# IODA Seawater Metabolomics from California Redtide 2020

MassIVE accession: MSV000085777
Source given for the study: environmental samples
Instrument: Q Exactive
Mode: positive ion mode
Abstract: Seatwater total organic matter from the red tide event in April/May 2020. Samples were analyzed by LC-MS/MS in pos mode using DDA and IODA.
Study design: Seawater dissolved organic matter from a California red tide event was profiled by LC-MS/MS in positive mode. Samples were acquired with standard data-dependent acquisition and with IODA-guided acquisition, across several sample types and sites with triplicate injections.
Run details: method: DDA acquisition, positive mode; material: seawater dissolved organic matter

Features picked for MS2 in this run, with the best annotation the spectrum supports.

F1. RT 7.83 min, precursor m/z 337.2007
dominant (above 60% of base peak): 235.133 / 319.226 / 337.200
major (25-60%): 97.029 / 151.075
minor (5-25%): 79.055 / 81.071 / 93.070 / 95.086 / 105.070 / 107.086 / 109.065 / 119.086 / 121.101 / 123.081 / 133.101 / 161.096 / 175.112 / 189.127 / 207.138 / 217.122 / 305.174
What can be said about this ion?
Ion formula C19H29O5+; adduct and structure open.
Assigned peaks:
337.200: C19H29O5+ (precursor)
305.174: C18H25O4+ loss of CH4O
235.133: C14H19O3+
217.122: C14H17O2+
207.138: C13H19O2+
189.127: C13H17O+
175.112: C12H15O+
161.096: C11H13O+
151.075: C9H11O2+
119.086: C9H11+
109.065: C7H9O+
107.086: C8H11+
105.070: C8H9+
97.029: C5H5O2+
95.086: C7H11+
93.070: C7H9+
81.071: C6H9+
79.055: C6H7+

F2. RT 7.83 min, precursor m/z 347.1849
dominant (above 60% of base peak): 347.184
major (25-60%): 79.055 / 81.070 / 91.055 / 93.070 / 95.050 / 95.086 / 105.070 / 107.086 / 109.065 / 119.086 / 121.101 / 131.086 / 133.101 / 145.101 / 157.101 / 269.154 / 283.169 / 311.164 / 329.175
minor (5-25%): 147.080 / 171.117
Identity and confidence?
Ion formula C20H27O5+; adduct and structure open.
Assigned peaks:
347.184: C20H27O5+ (precursor)
329.175: C20H25O4+ loss of H2O
311.164: C20H23O3+ loss of 2 H2O
283.169: C19H23O2+ loss of CH2O2 + H2O
269.154: C18H21O2+ loss of C2H6O3
171.117: C13H15+
157.101: C12H13+
147.080: C10H11O+
119.086: C9H11+
109.065: C7H9O+
107.086: C8H11+
105.070: C8H9+
95.086: C7H11+
95.050: C6H7O+
93.070: C7H9+
91.055: C7H7+
81.070: C6H9+
79.055: C6H7+

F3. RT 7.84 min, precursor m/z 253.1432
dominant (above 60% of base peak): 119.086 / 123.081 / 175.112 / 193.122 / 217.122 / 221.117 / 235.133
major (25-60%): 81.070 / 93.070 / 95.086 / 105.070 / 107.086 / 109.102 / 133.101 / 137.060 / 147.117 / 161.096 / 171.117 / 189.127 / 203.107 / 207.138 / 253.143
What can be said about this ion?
Level 3: related to the [M+H-H2O]+ ion of artemisinin, CC1CCC2C(C)C(=O)OC3OC4(C)CCC1C32OO4, with -C (-12.0000 Da). That gives C14H21O4+. The scaffold is a hypothesis.
Assigned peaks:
253.143: C14H21O4+ (precursor)
235.133: C14H19O3+ loss of H2O
217.122: C14H17O2+ loss of 2 H2O
207.138: C13H19O2+ loss of CH2O2
193.122: C12H17O2+ loss of C2H4O2
189.127: C13H17O+ loss of CH2O2 + H2O
175.112: C12H15O+ loss of C2H6O3
171.117: C13H15+ loss of CH6O4
161.096: C11H13O+ loss of C3H8O3
147.117: C11H15+
119.086: C9H11+
109.102: C8H13+
107.086: C8H11+
105.070: C8H9+
95.086: C7H11+
93.070: C7H9+
81.070: C6H9+

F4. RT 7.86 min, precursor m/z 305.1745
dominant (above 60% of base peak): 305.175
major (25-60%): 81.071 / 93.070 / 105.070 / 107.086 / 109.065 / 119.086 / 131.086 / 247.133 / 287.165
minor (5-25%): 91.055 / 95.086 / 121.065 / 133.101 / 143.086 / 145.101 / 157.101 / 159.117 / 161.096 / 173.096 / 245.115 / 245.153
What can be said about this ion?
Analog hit: parthenolide | C=C1C(=O)OC2C1CCC(C)=CCCC1(C)OC21 | [M+H]+ | delta +56.0262 | +C3H4O. Formula C18H24O4, [M+H]+. The formula is firmer than the structure.
Assigned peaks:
305.175: C18H25O4+ (precursor)
287.165: C18H23O3+ loss of H2O
247.133: C15H19O3+ loss of C3H6O
245.153: C16H21O2+ loss of C2H4O2
173.096: C12H13O+
161.096: C11H13O+
159.117: C12H15+
157.101: C12H13+
143.086: C11H11+
121.065: C8H9O+
119.086: C9H11+
109.065: C7H9O+
107.086: C8H11+
105.070: C8H9+
95.086: C7H11+
93.070: C7H9+
91.055: C7H7+
81.071: C6H9+

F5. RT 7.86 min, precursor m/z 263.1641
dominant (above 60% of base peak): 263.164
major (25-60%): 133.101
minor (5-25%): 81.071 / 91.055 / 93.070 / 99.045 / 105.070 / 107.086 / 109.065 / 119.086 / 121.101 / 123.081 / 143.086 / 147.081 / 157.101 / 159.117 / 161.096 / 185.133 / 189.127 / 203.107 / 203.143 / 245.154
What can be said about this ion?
Ion formula C16H23O3+; adduct and structure open.
Assigned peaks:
263.164: C16H23O3+ (precursor)
245.154: C16H21O2+ loss of H2O
203.143: C14H19O+ loss of C2H4O2
203.107: C13H15O2+ loss of C3H8O
189.127: C13H17O+ loss of C3H6O2
185.133: C14H17+ loss of C2H6O3
161.096: C11H13O+
159.117: C12H15+
157.101: C12H13+
147.081: C10H11O+
143.086: C11H11+
119.086: C9H11+
109.065: C7H9O+
107.086: C8H11+
105.070: C8H9+
99.045: C5H7O2+
93.070: C7H9+
91.055: C7H7+
81.071: C6H9+

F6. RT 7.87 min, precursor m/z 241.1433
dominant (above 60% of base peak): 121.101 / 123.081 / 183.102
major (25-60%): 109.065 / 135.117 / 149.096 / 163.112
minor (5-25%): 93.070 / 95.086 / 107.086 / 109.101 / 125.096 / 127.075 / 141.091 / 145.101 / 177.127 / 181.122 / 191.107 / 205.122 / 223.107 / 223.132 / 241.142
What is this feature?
Ion formula C13H21O4+; adduct and structure open.
Assigned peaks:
241.142: C13H21O4+ (precursor)
205.122: C13H17O2+ loss of 2 H2O
191.107: C12H15O2+ loss of CH6O2
183.102: C10H15O3+ loss of C3H6O
181.122: C11H17O2+ loss of C2H4O2
177.127: C12H17O+ loss of CH2O2 + H2O
163.112: C11H15O+ loss of C2H6O3
149.096: C10H13O+ loss of C3H8O3
141.091: C8H13O2+
135.117: C10H15+
127.075: C7H11O2+
125.096: C8H13O+
109.101: C8H13+
109.065: C7H9O+
107.086: C8H11+
95.086: C7H11+
93.070: C7H9+

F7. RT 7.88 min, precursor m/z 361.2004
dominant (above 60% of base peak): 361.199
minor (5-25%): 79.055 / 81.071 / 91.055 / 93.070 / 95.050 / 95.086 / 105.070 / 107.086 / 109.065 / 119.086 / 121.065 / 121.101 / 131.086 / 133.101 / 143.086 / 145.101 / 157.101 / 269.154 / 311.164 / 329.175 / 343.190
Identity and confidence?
Ion formula C21H29O5+; adduct and structure open.
Assigned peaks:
361.199: C21H29O5+ (precursor)
343.190: C21H27O4+ loss of H2O
329.175: C20H25O4+ loss of CH4O
311.164: C20H23O3+ loss of CH6O2
269.154: C18H21O2+ loss of C3H8O3
157.101: C12H13+
143.086: C11H11+
121.065: C8H9O+
119.086: C9H11+
109.065: C7H9O+
107.086: C8H11+
105.070: C8H9+
95.086: C7H11+
95.050: C6H7O+
93.070: C7H9+
91.055: C7H7+
81.071: C6H9+
79.055: C6H7+

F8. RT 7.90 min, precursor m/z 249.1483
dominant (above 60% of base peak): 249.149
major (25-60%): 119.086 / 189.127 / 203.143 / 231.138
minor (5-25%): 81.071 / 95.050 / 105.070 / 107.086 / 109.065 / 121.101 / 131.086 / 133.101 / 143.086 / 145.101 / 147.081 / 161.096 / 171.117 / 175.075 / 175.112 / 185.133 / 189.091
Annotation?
Ion formula C15H21O3+; adduct and structure open.
Assigned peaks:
249.149: C15H21O3+ (precursor)
231.138: C15H19O2+ loss of H2O
203.143: C14H19O+ loss of CH2O2
189.127: C13H17O+ loss of C2H4O2
189.091: C12H13O2+ loss of C3H8O
185.133: C14H17+ loss of CH2O2 + H2O
175.112: C12H15O+ loss of C3H6O2
175.075: C11H11O2+ loss of C4H10O
171.117: C13H15+ loss of C2H6O3
161.096: C11H13O+ loss of C4H8O2
147.081: C10H11O+
143.086: C11H11+
119.086: C9H11+
109.065: C7H9O+
107.086: C8H11+
105.070: C8H9+
95.050: C6H7O+
81.071: C6H9+

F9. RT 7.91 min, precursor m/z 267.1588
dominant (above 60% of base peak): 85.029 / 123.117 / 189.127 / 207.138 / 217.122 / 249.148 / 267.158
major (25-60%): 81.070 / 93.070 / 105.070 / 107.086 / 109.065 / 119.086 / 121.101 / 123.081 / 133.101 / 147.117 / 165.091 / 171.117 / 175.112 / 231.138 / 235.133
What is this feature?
Ion formula C15H23O4+; adduct and structure open.
Assigned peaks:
267.158: C15H23O4+ (precursor)
249.148: C15H21O3+ loss of H2O
235.133: C14H19O3+ loss of CH4O
231.138: C15H19O2+ loss of 2 H2O
217.122: C14H17O2+ loss of CH6O2
207.138: C13H19O2+ loss of C2H4O2
189.127: C13H17O+ loss of C2H6O3
175.112: C12H15O+ loss of C3H8O3
171.117: C13H15+ loss of C2H8O4
165.091: C10H13O2+
147.117: C11H15+
123.117: C9H15+
119.086: C9H11+
109.065: C7H9O+
107.086: C8H11+
105.070: C8H9+
93.070: C7H9+
85.029: C4H5O2+
81.070: C6H9+

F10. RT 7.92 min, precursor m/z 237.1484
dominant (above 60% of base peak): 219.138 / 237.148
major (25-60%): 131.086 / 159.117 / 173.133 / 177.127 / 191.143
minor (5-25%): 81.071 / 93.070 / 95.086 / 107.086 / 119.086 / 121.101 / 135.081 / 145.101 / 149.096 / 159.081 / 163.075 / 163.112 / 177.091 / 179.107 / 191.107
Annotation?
Likely formula C14H20O3 ([M+H]+, ion C14H21O3+).
Assigned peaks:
237.148: C14H21O3+ (precursor)
219.138: C14H19O2+ loss of H2O
191.143: C13H19O+ loss of CH2O2
191.107: C12H15O2+ loss of C2H6O
179.107: C11H15O2+ loss of C3H6O
177.127: C12H17O+ loss of C2H4O2
177.091: C11H13O2+ loss of C3H8O
173.133: C13H17+ loss of CH2O2 + H2O
163.112: C11H15O+ loss of C3H6O2
163.075: C10H11O2+ loss of C4H10O
159.117: C12H15+ loss of C2H6O3
159.081: C11H11O+ loss of C3H10O2
149.096: C10H13O+ loss of C4H8O2
119.086: C9H11+
107.086: C8H11+
95.086: C7H11+
93.070: C7H9+
81.071: C6H9+

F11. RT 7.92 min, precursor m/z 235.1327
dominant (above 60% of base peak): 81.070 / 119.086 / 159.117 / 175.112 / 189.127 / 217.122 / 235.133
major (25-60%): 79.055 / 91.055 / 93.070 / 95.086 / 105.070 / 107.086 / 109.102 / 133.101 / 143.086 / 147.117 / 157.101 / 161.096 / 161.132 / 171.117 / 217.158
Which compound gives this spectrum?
Ion formula C14H19O3+; adduct and structure open.
Assigned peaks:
235.133: C14H19O3+ (precursor)
217.122: C14H17O2+ loss of H2O
189.127: C13H17O+ loss of CH2O2
175.112: C12H15O+ loss of C2H4O2
171.117: C13H15+ loss of CH2O2 + H2O
161.132: C12H17+ loss of C2H2O3
161.096: C11H13O+ loss of C3H6O2
159.117: C12H15+ loss of C2H4O3
157.101: C12H13+ loss of C2H6O3
147.117: C11H15+ loss of C3H4O3
143.086: C11H11+ loss of C3H8O3
119.086: C9H11+
109.102: C8H13+
107.086: C8H11+
105.070: C8H9+
95.086: C7H11+
93.070: C7H9+
91.055: C7H7+
81.070: C6H9+
79.055: C6H7+

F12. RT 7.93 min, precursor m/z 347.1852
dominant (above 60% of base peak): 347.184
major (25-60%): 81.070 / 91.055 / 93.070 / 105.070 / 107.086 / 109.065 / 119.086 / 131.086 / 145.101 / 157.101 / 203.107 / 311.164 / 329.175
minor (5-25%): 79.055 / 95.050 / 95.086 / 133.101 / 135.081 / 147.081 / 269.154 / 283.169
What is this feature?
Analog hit: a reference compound | CC1C2=CC(=O)OC2(O)CC2C1C(O)CC1C(C)(CO)CCCC21C | [M+H]+ | delta -4.0313 | -H4. Ion C20H27O5+, neutral C20H26O5. The link is tentative.
Assigned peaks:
347.184: C20H27O5+ (precursor)
283.169: C19H23O2+ loss of CH2O2 + H2O
157.101: C12H13+
147.081: C10H11O+
119.086: C9H11+
109.065: C7H9O+
107.086: C8H11+
105.070: C8H9+
95.086: C7H11+
95.050: C6H7O+
93.070: C7H9+
91.055: C7H7+
81.070: C6H9+
79.055: C6H7+

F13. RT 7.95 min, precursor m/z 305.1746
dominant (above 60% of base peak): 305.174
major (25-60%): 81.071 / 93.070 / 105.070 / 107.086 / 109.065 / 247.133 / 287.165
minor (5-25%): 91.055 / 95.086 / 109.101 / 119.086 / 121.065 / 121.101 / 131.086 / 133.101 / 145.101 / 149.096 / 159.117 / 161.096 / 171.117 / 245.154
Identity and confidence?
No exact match. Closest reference: Dihydroartemisinin, CC1CCC2C(C)C(O)OC3OC4(C)CCC1C32OO4 ([M+H-2H2O]+ 249.1485), shifted by +56.0262 (+C3H4O). That gives C18H25O4+. The formula is firmer than the structure.
Assigned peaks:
305.174: C18H25O4+ (precursor)
287.165: C18H23O3+ loss of H2O
247.133: C15H19O3+ loss of C3H6O
245.154: C16H21O2+ loss of C2H4O2
171.117: C13H15+
161.096: C11H13O+
149.096: C10H13O+
121.065: C8H9O+
119.086: C9H11+
109.065: C7H9O+
107.086: C8H11+
105.070: C8H9+
95.086: C7H11+
93.070: C7H9+
91.055: C7H7+
81.071: C6H9+

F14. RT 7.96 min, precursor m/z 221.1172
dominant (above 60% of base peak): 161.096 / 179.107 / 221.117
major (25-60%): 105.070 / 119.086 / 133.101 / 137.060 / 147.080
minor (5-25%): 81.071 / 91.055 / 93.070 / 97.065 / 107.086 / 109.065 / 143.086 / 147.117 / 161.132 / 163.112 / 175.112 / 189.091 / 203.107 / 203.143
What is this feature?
Ion formula C13H17O3+; adduct and structure open.
Assigned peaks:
221.117: C13H17O3+ (precursor)
203.107: C13H15O2+ loss of H2O
189.091: C12H13O2+ loss of CH4O
179.107: C11H15O2+ loss of C2H2O
175.112: C12H15O+ loss of CH2O2
163.112: C11H15O+ loss of C2H2O2
161.096: C11H13O+ loss of C2H4O2
147.117: C11H15+ loss of C2H2O3
147.080: C10H11O+ loss of C3H6O2
143.086: C11H11+ loss of C2H6O3
137.060: C8H9O2+ loss of C5H8O
119.086: C9H11+
109.065: C7H9O+
107.086: C8H11+
105.070: C8H9+
97.065: C6H9O+
93.070: C7H9+
91.055: C7H7+
81.071: C6H9+

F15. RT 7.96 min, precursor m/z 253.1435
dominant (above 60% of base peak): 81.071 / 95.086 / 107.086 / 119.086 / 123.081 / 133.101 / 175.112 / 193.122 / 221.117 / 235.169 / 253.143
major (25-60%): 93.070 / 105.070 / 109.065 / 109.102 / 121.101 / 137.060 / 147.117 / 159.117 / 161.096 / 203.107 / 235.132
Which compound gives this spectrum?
Ion formula C14H21O4+; adduct and structure open.
Assigned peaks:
253.143: C14H21O4+ (precursor)
235.132: C14H19O3+ loss of H2O
221.117: C13H17O3+ loss of CH4O
203.107: C13H15O2+ loss of CH6O2
193.122: C12H17O2+ loss of C2H4O2
175.112: C12H15O+ loss of C2H6O3
161.096: C11H13O+ loss of C3H8O3
159.117: C12H15+ loss of C2H6O4
147.117: C11H15+
137.060: C8H9O2+
119.086: C9H11+
109.102: C8H13+
109.065: C7H9O+
107.086: C8H11+
105.070: C8H9+
95.086: C7H11+
93.070: C7H9+
81.071: C6H9+

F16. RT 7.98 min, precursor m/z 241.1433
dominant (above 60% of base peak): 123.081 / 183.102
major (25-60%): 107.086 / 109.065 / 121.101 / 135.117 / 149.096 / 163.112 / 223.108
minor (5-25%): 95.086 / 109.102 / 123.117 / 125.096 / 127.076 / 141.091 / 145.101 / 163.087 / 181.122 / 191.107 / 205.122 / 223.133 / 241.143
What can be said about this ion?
Ion formula C13H21O4+; adduct and structure open.
Assigned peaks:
241.143: C13H21O4+ (precursor)
223.133: C13H19O3+ loss of H2O
205.122: C13H17O2+ loss of 2 H2O
191.107: C12H15O2+ loss of CH6O2
183.102: C10H15O3+ loss of C3H6O
181.122: C11H17O2+ loss of C2H4O2
163.112: C11H15O+ loss of C2H6O3
149.096: C10H13O+ loss of C3H8O3
141.091: C8H13O2+
135.117: C10H15+
127.076: C7H11O2+
125.096: C8H13O+
123.117: C9H15+
109.102: C8H13+
109.065: C7H9O+
107.086: C8H11+
95.086: C7H11+

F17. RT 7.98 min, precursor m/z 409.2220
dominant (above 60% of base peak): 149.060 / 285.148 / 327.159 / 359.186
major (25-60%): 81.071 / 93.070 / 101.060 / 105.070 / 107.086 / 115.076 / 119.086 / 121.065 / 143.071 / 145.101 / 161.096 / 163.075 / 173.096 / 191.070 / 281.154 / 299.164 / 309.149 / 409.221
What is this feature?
Likely formula C22H32O7 ([M+H]+, ion C22H33O7+).
Assigned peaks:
409.221: C22H33O7+ (precursor)
359.186: C21H27O5+ loss of CH6O2
327.159: C20H23O4+ loss of C2H10O3
309.149: C20H21O3+
299.164: C19H23O3+
281.154: C19H21O2+
191.070: C11H11O3+
173.096: C12H13O+
163.075: C10H11O2+
161.096: C11H13O+
149.060: C9H9O2+
143.071: C7H11O3+
121.065: C8H9O+
119.086: C9H11+
115.076: C6H11O2+
107.086: C8H11+
105.070: C8H9+
101.060: C5H9O2+
93.070: C7H9+
81.071: C6H9+

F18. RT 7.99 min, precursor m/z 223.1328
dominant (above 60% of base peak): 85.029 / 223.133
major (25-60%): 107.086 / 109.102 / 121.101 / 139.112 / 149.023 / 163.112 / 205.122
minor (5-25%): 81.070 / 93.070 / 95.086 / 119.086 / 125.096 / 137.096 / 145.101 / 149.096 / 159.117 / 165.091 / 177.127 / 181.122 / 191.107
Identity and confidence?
Ion formula C13H19O3+; adduct and structure open.
Assigned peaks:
223.133: C13H19O3+ (precursor)
205.122: C13H17O2+ loss of H2O
191.107: C12H15O2+ loss of CH4O
181.122: C11H17O2+ loss of C2H2O
177.127: C12H17O+ loss of CH2O2
165.091: C10H13O2+ loss of C3H6O
163.112: C11H15O+ loss of C2H4O2
159.117: C12H15+ loss of CH2O2 + H2O
149.096: C10H13O+ loss of C3H6O2
139.112: C9H15O+ loss of C4H4O2
137.096: C9H13O+ loss of C4H6O2
125.096: C8H13O+ loss of C5H6O2
119.086: C9H11+
109.102: C8H13+
107.086: C8H11+
95.086: C7H11+
93.070: C7H9+
85.029: C4H5O2+
81.070: C6H9+

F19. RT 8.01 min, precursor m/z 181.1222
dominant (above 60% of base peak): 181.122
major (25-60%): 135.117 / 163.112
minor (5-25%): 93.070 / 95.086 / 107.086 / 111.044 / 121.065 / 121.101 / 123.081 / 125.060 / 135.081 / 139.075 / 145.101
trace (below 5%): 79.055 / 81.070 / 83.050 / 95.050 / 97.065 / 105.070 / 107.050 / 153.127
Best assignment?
[M+H]+ of C11H16O2. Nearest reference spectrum Dihydroactinidiolide, CC1(C)CCCC2(C)OC(=O)C=C12; the fit is partial, so an isomer is as likely. (Organoheterocyclic compounds > Benzofurans) May be an in-source fragment of F16.
Assigned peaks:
181.122: C11H17O2+ (precursor)
163.112: C11H15O+ loss of H2O
153.127: C10H17O+ loss of CO
139.075: C8H11O2+ loss of C3H6
135.117: C10H15+ loss of CH2O2
125.060: C7H9O2+ loss of C4H8
121.065: C8H9O+ loss of C3H8O
111.044: C6H7O2+ loss of C5H10
107.086: C8H11+ loss of C3H6O2
107.050: C7H7O+ loss of C4H10O
105.070: C8H9+ loss of C3H8O2
97.065: C6H9O+ loss of C5H8O
95.086: C7H11+ loss of C4H6O2
93.070: C7H9+ loss of C4H8O2
81.070: C6H9+
79.055: C6H7+

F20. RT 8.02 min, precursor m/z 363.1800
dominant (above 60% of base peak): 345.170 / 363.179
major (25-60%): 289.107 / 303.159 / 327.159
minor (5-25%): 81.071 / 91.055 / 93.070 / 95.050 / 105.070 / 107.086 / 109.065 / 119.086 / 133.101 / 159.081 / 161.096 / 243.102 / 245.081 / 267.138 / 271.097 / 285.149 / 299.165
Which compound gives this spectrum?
Likely formula C20H26O6 ([M+H]+, ion C20H27O6+).
Assigned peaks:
363.179: C20H27O6+ (precursor)
345.170: C20H25O5+ loss of H2O
327.159: C20H23O4+ loss of 2 H2O
303.159: C18H23O4+ loss of C2H4O2
299.165: C19H23O3+ loss of CH2O2 + H2O
289.107: C16H17O5+ loss of C4H10O
285.149: C18H21O3+ loss of C2H6O3
267.138: C18H19O2+ loss of C2H8O4
245.081: C14H13O4+
243.102: C15H15O3+
161.096: C11H13O+
159.081: C11H11O+
119.086: C9H11+
109.065: C7H9O+
107.086: C8H11+
105.070: C8H9+
95.050: C6H7O+
93.070: C7H9+
91.055: C7H7+
81.071: C6H9+
